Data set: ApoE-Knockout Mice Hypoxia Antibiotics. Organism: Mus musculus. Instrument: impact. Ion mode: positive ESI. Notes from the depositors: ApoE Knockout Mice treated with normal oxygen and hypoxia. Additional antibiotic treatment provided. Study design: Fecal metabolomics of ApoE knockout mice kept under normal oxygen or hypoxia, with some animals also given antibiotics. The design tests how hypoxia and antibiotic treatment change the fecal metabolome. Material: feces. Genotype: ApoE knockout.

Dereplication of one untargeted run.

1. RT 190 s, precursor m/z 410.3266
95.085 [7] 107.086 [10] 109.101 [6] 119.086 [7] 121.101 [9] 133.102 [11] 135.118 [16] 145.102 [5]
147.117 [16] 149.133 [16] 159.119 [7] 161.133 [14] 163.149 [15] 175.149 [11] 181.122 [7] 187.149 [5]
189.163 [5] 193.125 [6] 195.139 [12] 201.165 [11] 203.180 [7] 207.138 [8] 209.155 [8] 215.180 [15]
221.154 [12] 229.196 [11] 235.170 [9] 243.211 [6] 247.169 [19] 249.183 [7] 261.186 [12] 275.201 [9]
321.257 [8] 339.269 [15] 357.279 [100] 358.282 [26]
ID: Formula C24H40O4, ion [M+NH4]+. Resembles Deoxycholic acid (CC(CCC(=O)O)C1CCC2C3CCC4CC(O)CCC4(C)C3CC(O)C12C) but not peak for peak; possibly an isomer. Could also be ChenoDeoxyCholic acid (CC(CCC(=O)O)C1CCC2C3C(O)CC4CC(O)CCC4(C)C3CCC12C). (Steroids and steroid derivatives).
Annotated peaks: 95.085 C7H11+; 107.086 C8H11+; 109.101 C8H13+; 119.086 C9H11+; 121.101 C9H13+; 133.102 C10H13+; 135.118 C10H15+; 145.102 C11H13+; 147.117 C11H15+; 149.133 C11H17+; 159.119 C12H15+; 161.133 C12H17+; 163.149 C12H19+; 175.149 C13H19+; 181.122 C11H17O2+; 187.149 C14H19+; 189.163 C14H21+; 195.139 C12H19O2+; 201.165 C15H21+; 215.180 C16H23+; 221.154 C14H21O2+; 321.257 C24H33+ (H11NO4 lost); 339.269 C24H35O+ (H9NO3 lost); 357.279 C24H37O2+ (2 H2O + NH3 lost)

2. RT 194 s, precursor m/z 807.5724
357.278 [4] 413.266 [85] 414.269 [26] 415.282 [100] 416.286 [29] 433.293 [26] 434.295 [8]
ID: Composition C48H80NaO8+; not identified further. Likely class: Steroids and steroid derivatives. Confidence 1.00.

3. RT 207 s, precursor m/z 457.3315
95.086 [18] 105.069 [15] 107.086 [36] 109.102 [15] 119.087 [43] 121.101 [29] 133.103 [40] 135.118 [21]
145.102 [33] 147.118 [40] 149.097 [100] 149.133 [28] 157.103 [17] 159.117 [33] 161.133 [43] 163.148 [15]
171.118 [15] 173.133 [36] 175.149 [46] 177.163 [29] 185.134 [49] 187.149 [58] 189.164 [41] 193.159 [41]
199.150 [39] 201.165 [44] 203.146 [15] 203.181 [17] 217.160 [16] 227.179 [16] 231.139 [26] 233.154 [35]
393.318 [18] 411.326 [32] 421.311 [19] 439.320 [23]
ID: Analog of Betulonic acid (C=C(C)C1CCC2(C(=O)O)CCC3(C)C(CCC4C5(C)CCC(=O)C(C)(C)C5CCC43C)C12); mass difference +1.9793, +O -CH2. That gives C29H44O4 ([M+H]+). The link is tentative.
Annotated peaks: 95.086 C7H11+; 105.069 C8H9+; 107.086 C8H11+; 109.102 C8H13+; 119.087 C9H11+; 121.101 C9H13+; 133.103 C10H13+; 135.118 C10H15+; 145.102 C11H13+; 147.118 C11H15+; 149.097 C10H13O+; 149.133 C11H17+; 157.103 C12H13+; 159.117 C12H15+; 161.133 C12H17+; 163.148 C12H19+; 171.118 C13H15+; 173.133 C13H17+; 175.149 C13H19+; 177.163 C13H21+; 185.134 C14H17+; 187.149 C14H19+; 189.164 C14H21+; 193.159 C13H21O+; 199.150 C15H19+; 201.165 C15H21+; 203.146 C14H19O+; 203.181 C15H23+; 217.160 C15H21O+; 233.154 C15H21O2+; 393.318 C28H41O+ (CH2O2 + H2O lost); 411.326 C28H43O2+ (CH2O2 lost); 439.320 C29H43O3+ (H2O lost)

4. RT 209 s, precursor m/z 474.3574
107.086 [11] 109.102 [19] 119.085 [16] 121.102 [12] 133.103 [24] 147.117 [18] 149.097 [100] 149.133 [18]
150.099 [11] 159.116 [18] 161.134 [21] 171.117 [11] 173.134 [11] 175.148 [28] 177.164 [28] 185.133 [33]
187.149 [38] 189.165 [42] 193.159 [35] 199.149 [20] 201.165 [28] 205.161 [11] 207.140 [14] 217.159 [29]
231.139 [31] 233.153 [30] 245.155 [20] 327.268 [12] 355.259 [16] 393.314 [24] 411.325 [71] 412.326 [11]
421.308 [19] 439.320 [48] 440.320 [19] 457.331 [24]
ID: C29H48NO4+; most likely C29H44O4 as [M+NH4]+. No structure assigned. Confidence 0.98.
Annotated peaks: 107.086 C8H11+; 109.102 C8H13+; 119.085 C9H11+; 121.102 C9H13+; 133.103 C10H13+; 147.117 C11H15+; 149.097 C10H13O+; 149.133 C11H17+; 159.116 C12H15+; 161.134 C12H17+; 171.117 C13H15+; 173.134 C13H17+; 175.148 C13H19+; 177.164 C13H21+; 185.133 C14H17+; 187.149 C14H19+; 189.165 C14H21+; 193.159 C13H21O+; 199.149 C15H19+; 201.165 C15H21+; 205.161 C14H21O+; 207.140 C13H19O2+; 217.159 C15H21O+; 231.139 C15H19O2+; 233.153 C15H21O2+; 245.155 C16H21O2+; 327.268 C23H35O+; 393.314 C28H41O+ (CH7NO3 lost); 411.325 C28H43O2+ (CH5NO2 lost); 421.308 C29H41O2+ (2 H2O + NH3 lost); 439.320 C29H43O3+ (H2O + NH3 lost); 440.320 C28H42NO3+ (CH6O lost); 457.331 C29H45O4+ (NH3 lost)
Candidates for C29H44O4 [M+NH4]+, with the chance of each: CC(C)=CCCC1=C2C(CC3(C)C2CC(O)C2C4(C)CCC(O)C(C)C4CCC23C)OC1=O, p=0.06; 30-Norhederagenin, C=C1CCC2(C(=O)O)CCC3(C)C(=CCC4C5(C)CCC(O)C(C)(CO)C5CCC43C)C2C1, p=0.03; CC1CCCC2(C(=O)O)CCC3(C)C(=CCC4C5(C)CC(=O)C(O)C(C)(C)C5CCC43C)C12, p=0.03; something else, p=0.88

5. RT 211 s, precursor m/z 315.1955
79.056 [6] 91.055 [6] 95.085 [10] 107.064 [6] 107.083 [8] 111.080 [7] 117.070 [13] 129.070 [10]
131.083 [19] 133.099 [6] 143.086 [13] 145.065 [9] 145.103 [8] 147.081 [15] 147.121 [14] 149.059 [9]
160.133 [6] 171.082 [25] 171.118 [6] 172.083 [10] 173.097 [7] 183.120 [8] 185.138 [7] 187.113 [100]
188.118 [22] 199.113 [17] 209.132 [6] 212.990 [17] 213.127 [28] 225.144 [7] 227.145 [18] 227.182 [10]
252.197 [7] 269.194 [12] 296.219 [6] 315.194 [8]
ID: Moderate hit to 1,4a-dimethyl-9-oxo-7-propan-2-yl-3,4,10,10a-tetrahydro-2H-phenanthrene-1-carboxylic acid, CC(C)c1ccc2c(c1)C(=O)CC1C(C)(C(=O)O)CCCC21C; C20H26O3 as [M+H]+. The formula is firmer than the structure. Belongs to Lipids and lipid-like molecules / Prenol lipids.
Annotated peaks: 91.055 C7H7+; 117.070 C9H9+; 129.070 C10H9+; 143.086 C11H11+; 145.065 C10H9O+; 145.103 C11H13+; 147.081 C10H11O+; 171.082 C12H11O+; 171.118 C13H15+; 173.097 C12H13O+; 187.113 C13H15O+; 199.113 C14H15O+; 209.132 C16H17+; 213.127 C15H17O+; 227.145 C16H19O+ (C4H8O2 lost); 315.194 C20H27O3+ precursor

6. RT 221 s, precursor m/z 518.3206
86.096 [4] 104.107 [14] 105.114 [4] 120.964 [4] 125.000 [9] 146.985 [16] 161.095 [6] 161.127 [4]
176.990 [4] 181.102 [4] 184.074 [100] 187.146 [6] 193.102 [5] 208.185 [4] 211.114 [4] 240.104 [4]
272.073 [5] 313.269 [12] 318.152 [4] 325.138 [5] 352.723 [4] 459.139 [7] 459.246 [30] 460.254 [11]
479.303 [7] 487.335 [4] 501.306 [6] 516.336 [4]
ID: Composition C24H50NNaO7P+; not identified further. Likely class: Glycerophospholipids. Confidence 1.00.
Annotated peaks: 86.096 C5H12N+; 104.107 C5H14NO+; 146.985 C4H4O4P+; 181.102 C14H13+; 193.102 C15H13+; 211.114 C15H15O+; 325.138 C11H27NaO7P+; 459.246 C21H41NaO7P+ (C3H9N lost)

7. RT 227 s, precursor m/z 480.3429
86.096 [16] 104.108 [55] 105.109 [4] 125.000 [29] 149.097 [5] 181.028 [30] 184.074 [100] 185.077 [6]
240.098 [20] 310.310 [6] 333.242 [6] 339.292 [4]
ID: C24H51NO6P+; most likely C24H50NO6P as [M+H]+. No structure assigned. Likely class: Glycerophospholipids. Confidence 0.96.
Annotated peaks: 86.096 C5H12N+; 104.108 C5H14NO+; 125.000 C2H6O4P+; 149.097 C10H13O+; 184.074 C5H15NO4P+; 240.098 C8H19NO5P+; 310.310 C20H40NO+; 333.242 C21H33O3+; 339.292 C21H39O3+

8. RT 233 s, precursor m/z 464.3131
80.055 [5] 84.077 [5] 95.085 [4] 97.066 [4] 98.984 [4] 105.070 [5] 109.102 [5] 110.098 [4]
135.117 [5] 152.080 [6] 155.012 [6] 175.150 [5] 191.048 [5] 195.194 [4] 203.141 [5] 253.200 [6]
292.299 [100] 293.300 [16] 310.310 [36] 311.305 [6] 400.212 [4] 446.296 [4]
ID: C23H47NO6P+; most likely C23H46NO6P as [M+H]+. No structure assigned. Likely class: Glycerophospholipids. Confidence 0.80.
Annotated peaks: 95.085 C7H11+; 97.066 C6H9O+; 98.984 H4O4P+; 105.070 C8H9+; 109.102 C8H13+; 110.098 C7H12N+; 135.117 C10H15+; 175.150 C13H19+; 292.299 C20H38N+; 310.310 C20H40NO+

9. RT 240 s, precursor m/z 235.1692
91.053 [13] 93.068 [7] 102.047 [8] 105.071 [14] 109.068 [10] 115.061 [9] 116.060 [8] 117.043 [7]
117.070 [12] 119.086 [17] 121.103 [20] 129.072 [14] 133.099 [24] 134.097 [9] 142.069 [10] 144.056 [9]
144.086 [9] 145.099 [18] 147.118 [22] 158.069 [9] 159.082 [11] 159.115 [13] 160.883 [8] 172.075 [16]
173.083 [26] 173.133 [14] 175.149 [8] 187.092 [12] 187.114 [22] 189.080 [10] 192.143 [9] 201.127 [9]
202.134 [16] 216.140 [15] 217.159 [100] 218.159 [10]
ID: Composition C15H23O2+; not identified further. Confidence 1.00.
Annotated peaks: 91.053 C7H7+; 93.068 C7H9+; 105.071 C8H9+; 117.070 C9H9+; 119.086 C9H11+; 121.103 C9H13+; 147.118 C11H15+ (C4H8O2 lost); 173.133 C13H17+ (C2H6O2 lost); 175.149 C13H19+ (C2H4O2 lost); 187.114 C13H15O+ (C2H8O lost); 201.127 C14H17O+ (CH6O lost); 217.159 C15H21O+ (H2O lost)

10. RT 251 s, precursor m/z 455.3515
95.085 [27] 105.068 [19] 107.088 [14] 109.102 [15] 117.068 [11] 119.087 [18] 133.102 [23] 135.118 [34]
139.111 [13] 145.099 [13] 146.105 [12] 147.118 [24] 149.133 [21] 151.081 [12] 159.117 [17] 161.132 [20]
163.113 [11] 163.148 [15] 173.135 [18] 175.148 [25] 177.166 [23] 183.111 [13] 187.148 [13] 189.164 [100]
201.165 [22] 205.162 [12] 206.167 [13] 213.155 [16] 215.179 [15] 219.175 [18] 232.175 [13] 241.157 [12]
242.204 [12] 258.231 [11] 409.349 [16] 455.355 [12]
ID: Composition C30H47O3+; not identified further. Likely class: Prenol lipids. Confidence 1.00.
Annotated peaks: 95.085 C7H11+; 109.102 C8H13+; 119.087 C9H11+; 133.102 C10H13+; 135.118 C10H15+; 139.111 C9H15O+; 147.118 C11H15+; 149.133 C11H17+; 159.117 C12H15+; 161.132 C12H17+; 163.113 C11H15O+; 163.148 C12H19+; 175.148 C13H19+; 177.166 C13H21+; 187.148 C14H19+; 189.164 C14H21+; 201.165 C15H21+; 215.179 C16H23+; 219.175 C15H23O+; 241.157 C17H21O+; 409.349 C29H45O+ (CH2O2 lost); 455.355 C30H47O3+ precursor
Candidates, with the chance of each: Corosolic acid, CC1CCC2(C(=O)O)CCC3(C)C(=CCC4C5(C)CC(O)C(O)C(C)(C)C5CCC43C)C2C1C as [M+H-H2O]+, p=0.20; oleanonic acid, CC1(C)CCC2(C(=O)O)CCC3(C)C(=CCC4C5(C)CCC(=O)C(C)(C)C5CCC43C)C2C1 as [M+H]+, p=0.09; Ursonic acid, CC1CCC2(C(=O)O)CCC3(C)C(=CCC4C5(C)CCC(=O)C(C)(C)C5CCC43C)C2C1C as [M+H]+, p=0.07; Masticadienonic acid, CC(=CCCC(C)C1CCC2(C)C3=CCC4C(C)(C)C(=O)CCC4(C)C3CCC12C)C(=O)O as [M+H]+, p=0.05; Katononic acid, CC1(C(=O)O)CCC2(C)CCC3(C)C(=CCC4C5(C)CCC(=O)C(C)(C)C5CCC43C)C2C1 as [M+H]+, p=0.04; something else, p=0.55

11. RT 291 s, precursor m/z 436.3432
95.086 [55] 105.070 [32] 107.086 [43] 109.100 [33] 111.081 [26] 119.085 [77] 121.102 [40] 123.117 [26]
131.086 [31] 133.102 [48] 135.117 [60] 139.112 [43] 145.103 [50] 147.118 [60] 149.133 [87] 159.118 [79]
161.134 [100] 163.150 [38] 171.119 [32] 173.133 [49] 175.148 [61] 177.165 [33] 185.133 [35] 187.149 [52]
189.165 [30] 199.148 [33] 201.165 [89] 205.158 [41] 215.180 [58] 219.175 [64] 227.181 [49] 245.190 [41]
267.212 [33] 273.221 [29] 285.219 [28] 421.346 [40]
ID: Composition C26H46NO4+; not identified further. Confidence 1.00.
Annotated peaks: 95.086 C7H11+; 105.070 C8H9+; 107.086 C8H11+; 109.100 C8H13+; 111.081 C7H11O+; 119.085 C9H11+; 121.102 C9H13+; 123.117 C9H15+; 131.086 C10H11+; 133.102 C10H13+; 135.117 C10H15+; 139.112 C9H15O+; 145.103 C11H13+; 147.118 C11H15+; 149.133 C11H17+; 159.118 C12H15+; 161.134 C12H17+; 163.150 C12H19+; 171.119 C13H15+; 173.133 C13H17+; 175.148 C13H19+; 177.165 C13H21+; 185.133 C14H17+; 187.149 C14H19+; 189.165 C14H21+; 199.148 C15H19+; 201.165 C15H21+; 205.158 C14H21O+; 215.180 C16H23+; 219.175 C15H23O+; 227.181 C17H23+; 245.190 C17H25O+; 273.221 C19H29O+

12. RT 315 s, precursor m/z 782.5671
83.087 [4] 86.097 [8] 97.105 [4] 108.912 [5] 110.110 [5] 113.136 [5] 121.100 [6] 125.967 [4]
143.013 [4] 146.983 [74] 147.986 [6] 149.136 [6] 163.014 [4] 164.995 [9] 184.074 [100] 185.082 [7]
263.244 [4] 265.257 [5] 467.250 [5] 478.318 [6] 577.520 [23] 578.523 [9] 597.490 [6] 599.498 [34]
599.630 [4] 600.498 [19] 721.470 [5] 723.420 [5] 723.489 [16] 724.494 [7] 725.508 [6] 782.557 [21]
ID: Composition C42H82NNaO8P+; not identified further. Likely class: Glycerophospholipids. Confidence 1.00.
Annotated peaks: 83.087 C6H11+; 86.097 C5H12N+; 185.082 C9H13O4+; 600.498 C36H67NNaO4+; 723.489 C39H73NaO8P+ (C3H9N lost); 725.508 C39H75NaO8P+ (C3H7N lost)

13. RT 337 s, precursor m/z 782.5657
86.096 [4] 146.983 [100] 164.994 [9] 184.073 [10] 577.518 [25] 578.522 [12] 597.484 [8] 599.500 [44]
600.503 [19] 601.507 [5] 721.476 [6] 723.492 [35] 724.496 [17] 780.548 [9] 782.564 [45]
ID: C42H82NNaO8P+; most likely C42H82NO8P as [M+Na]+. No structure assigned. Likely class: Glycerophospholipids. Confidence 0.95.
Annotated peaks: 86.096 C5H12N+; 723.492 C39H73NaO8P+ (C3H9N lost); 782.564 C42H82NNaO8P+ precursor

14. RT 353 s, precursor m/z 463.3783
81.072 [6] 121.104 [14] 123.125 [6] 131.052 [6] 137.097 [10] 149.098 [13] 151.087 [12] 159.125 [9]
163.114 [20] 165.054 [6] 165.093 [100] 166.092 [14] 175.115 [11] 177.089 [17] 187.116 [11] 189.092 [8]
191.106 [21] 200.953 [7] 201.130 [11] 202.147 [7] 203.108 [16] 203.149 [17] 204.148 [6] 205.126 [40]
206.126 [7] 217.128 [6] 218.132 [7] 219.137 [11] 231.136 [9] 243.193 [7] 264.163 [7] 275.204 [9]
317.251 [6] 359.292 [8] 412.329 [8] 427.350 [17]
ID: C29H51O4+; most likely C29H50O4 as [M+H]+. No structure assigned. Likely class: Prenol lipids. Confidence 0.92.
Annotated peaks: 81.072 C6H9+; 137.097 C9H13O+; 149.098 C10H13O+; 163.114 C11H15O+; 165.054 C9H9O3+; 165.093 C10H13O2+; 189.092 C12H13O2+; 191.106 C12H15O2+; 201.130 C14H17O+; 203.108 C13H15O2+; 219.137 C14H19O2+; 231.136 C15H19O2+; 275.204 C18H27O2+; 317.251 C21H33O2+; 359.292 C24H39O2+
Candidates for C29H50O4 [M+H]+, with the chance of each: Cc1c(C)c2c(c(C)c1O)CCC(C)(CCCC(C)CCCC(C)(O)CCCC(C)(C)O)O2, p=0.22; Cc1c(C)c2c(c(C)c1O)CCC(C)(CCCC(C)CC(O)CC(C)CCCC(C)(C)O)O2, p=0.05; CC1=C(C)C(=O)C(CCC(C)(O)CCCC(C)CCCC(C)CCCC(C)CO)=C(C)C1=O, p=0.04; something else, p=0.69

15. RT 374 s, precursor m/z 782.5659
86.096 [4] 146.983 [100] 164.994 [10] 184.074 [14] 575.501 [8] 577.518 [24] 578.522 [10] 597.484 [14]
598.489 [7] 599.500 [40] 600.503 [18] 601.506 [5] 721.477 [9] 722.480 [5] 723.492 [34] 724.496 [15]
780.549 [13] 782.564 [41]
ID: C42H82NNaO8P+; most likely C42H82NO8P as [M+Na]+. No structure assigned. Likely class: Glycerophospholipids. Confidence 0.94.
Annotated peaks: 86.096 C5H12N+; 723.492 C39H73NaO8P+ (C3H9N lost); 782.564 C42H82NNaO8P+ precursor
